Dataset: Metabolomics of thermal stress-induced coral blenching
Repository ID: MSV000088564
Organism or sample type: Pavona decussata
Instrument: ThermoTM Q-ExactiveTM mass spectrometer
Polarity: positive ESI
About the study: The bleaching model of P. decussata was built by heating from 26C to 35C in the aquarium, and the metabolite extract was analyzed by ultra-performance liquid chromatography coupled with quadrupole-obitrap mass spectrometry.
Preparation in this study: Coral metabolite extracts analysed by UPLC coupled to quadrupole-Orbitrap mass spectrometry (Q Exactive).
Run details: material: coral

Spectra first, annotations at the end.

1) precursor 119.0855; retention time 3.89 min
MEDIUM: 86.9925; 72.9378; 59.0735; 58.0655 | STRONG: 119.0895; 119.0855 [precursor]; 105.0033; 103.0544 [C8H7+ (loss of CH4)]; 93.0702 [C7H9+ (loss of C2H2)]; 91.0545 [C7H7+ (loss of C2H4)]
2) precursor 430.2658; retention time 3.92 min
MEDIUM: 323.9994; 284.1617 [C13H22N3O4+ (loss of C6H14N2O2)]; 256.1659 [C12H22N3O3+ (loss of C7H14N2O3)]; 246.1805; 130.0860 [C6H12NO2+]; 84.0811 [C5H10N+] | STRONG: 430.2652 [precursor]; 185.0918 [C8H13N2O3+]; 147.1131 [C6H15N2O2+]; 72.0812 [C4H10N+]
3) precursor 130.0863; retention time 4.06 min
WEAK: 102.8579; 88.9528; 72.0449 [C3H6NO+ (loss of C3H6O)]; 69.0339 [C4H5O+ (loss of C2H7NO)]; 66.0425; 55.9351 | MEDIUM: 120.9810; 111.1165; 111.0806; 84.0447 [C4H6NO+ (loss of C2H6O)]; 83.0857; 73.0651 [C4H9O+ (loss of C2H3NO)]; 71.0858 [C5H11+ (loss of CHNO2)]; 71.0497 [C4H7O+ (loss of C2H5NO)]; 70.0735; 70.0655 [C4H8N+ (loss of C2H4O2)]; 59.0496 [C3H7O+ (loss of C3H5NO)]; 57.0703 [C4H9+ (loss of C2H3NO2)]; 55.0184 [C3H3O+ (loss of C3H9NO)]; 53.9396 | STRONG: 130.0861 [precursor]; 98.0602 [C5H8NO+ (loss of CH4O)]; 84.9600; 69.0704 [C5H9+ (loss of CH3NO2)]; 55.0548 [C4H7+ (loss of C2H5NO2)]
4) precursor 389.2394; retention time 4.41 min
MEDIUM: 371.2288 [C17H31N4O5+ (loss of H2O)]; 370.1238; 343.1305; 342.1296; 260.1960; 260.0963; 244.2085; 225.1229 [C11H17N2O3+ (loss of C6H16N2O3)]; 214.0913; 213.0870 [C9H13N2O4+ (loss of C8H20N2O2)]; 197.0638; 196.0608 [C9H10NO4+ (loss of C8H23N3O2)]; 168.0653 [C8H10NO3+]; 147.0757 [C5H11N2O3+]; 139.1774; 136.0754 [C8H10NO+]; 84.0811 [C5H10N+]; 72.0812 [C4H10N+] | STRONG: 389.2390 [precursor]; 259.0919 [C10H15N2O6+ (loss of C7H18N2)]; 241.0819; 147.1129 [C6H15N2O2+]; 130.0862 [C6H12NO2+]; 130.0500 [C5H8NO3+]; 129.1027 [C6H13N2O+]; 102.0553 [C4H8NO2+]; 86.0968 [C5H12N+]; 84.0448 [C4H6NO+]
5) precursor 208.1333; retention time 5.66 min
WEAK: 135.0807 [C9H11O+ (loss of C3H7NO)]; 133.8424; 131.0124; 129.1554; 107.0496 [C7H7O+ (loss of C5H11NO)]; 86.0968 [C5H12N+ (loss of C7H6O2)] | MEDIUM: 149.0595 [C9H9O2+ (loss of C3H9N)]; 131.0493 [C9H7O+ (loss of C3H11NO)]; 103.0542 [C8H7+ (loss of C4H11NO2)]; 65.8808; 60.0812 [C3H10N+ (loss of C9H8O2)] | STRONG: 208.1330 [precursor]
6) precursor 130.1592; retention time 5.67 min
WEAK: 125.9612; 120.9809; 115.8449; 111.1171; 103.0245; 88.9527; 84.8919; 84.0812; 71.0860 [C5H11+ (loss of C3H9N)]; 71.0493; 70.0736; 53.9395 | MEDIUM: 102.9703; 83.0858; 73.0653; 59.0496; 57.0705 [C4H9+ (loss of C4H11N)]; 55.0550 [C4H7+ (loss of C4H13N)] | STRONG: 130.1591 [precursor]; 84.9601; 74.0968 [C4H12N+ (loss of C4H8)]; 69.0704 [C5H9+ (loss of C3H11N)]
7) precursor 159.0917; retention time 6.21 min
WEAK: 153.9555; 142.0647 [C10H8N+ (loss of NH3)]; 133.0839; 125.9609; 117.0570; 108.9586; 103.0755; 90.9479; 88.9686; 76.0394; 72.9374; 70.9574; 57.0703 | MEDIUM: 146.9612; 131.9738; 130.0653 [C9H8N+ (loss of CH3N)]; 128.9506; 113.9639; 67.0686; 55.9351 | STRONG: 159.0915 [precursor]; 132.0807 [C9H10N+ (loss of HCN)]
8) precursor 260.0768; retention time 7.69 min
MEDIUM: 244.1311; 182.0447 [C8H8NO4+ (loss of C2H6O3)]; 147.1128; 141.0544 [C7H9O3+ (loss of C3H5NO4)]; 138.0547 [C7H8NO2+ (loss of C3H6O5)]; 130.0862 [C6H12NO2+ (loss of C4H2O5)]; 129.1021; 86.9671; 86.0968; 84.0811 [C5H10N+ (loss of C5H4O7)] | STRONG: 196.0601 [C9H10NO4+ (loss of CH2O2 + H2O)]; 185.0446 [C8H9O5+ (loss of C2H5NO2)]; 125.0235 [C6H5O3+ (loss of C4H9NO4)]; 81.0339 [C5H5O+ (loss of C5H9NO6)]; 76.0397 [C2H6NO2+ (loss of C8H8O5)]

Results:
1 (119.0855): Composition C9H11+; not identified further. (p = 0.98)
2 (430.2658): Ion C19H36N5O6+, likely [M+H]+ of C19H35N5O6; structure open.
3 (130.0863): Composition C6H12NO2+; not identified further. (p = 1.00)
4 (389.2394): Ion C17H33N4O6+, likely [M+H]+ of C17H32N4O6; structure open. (p = 0.99).
Possible structures for C17H32N4O6 [M+H]+ (probability): glutamylisoleucyllysine, CCC(C)C(NC(=O)C(N)CCC(=O)O)C(=O)NC(CCCCN)C(=O)O: 8% | glutamylleucyllysine, CC(C)CC(NC(=O)C(N)CCC(=O)O)C(=O)NC(CCCCN)C(=O)O: 5% | CC(C)CC(NC(=O)CCC(N)C(=O)O)C(=O)NC(CCCCN)C(=O)O: 3% | something else: 84%
5 (208.1333): Composition C12H18NO2+; not identified further.
Possible structures for C12H17NO2 [M+H]+ (probability): Phenylalanine betaine, C[N+](C)(C)C(Cc1ccccc1)C(=O)[O-]: 17% | something else: 83%
6 (130.1592): Composition C8H20N+; not identified further. Likely class: Organonitrogen compounds. (p = 0.98)
7 (159.0917): Composition C10H11N2+; not identified further. (p = 0.96)
8 (260.0768): Ion C10H14NO7+, likely [M+H]+ of C10H13NO7; structure open. Likely class: Carboxylic acids and derivatives.
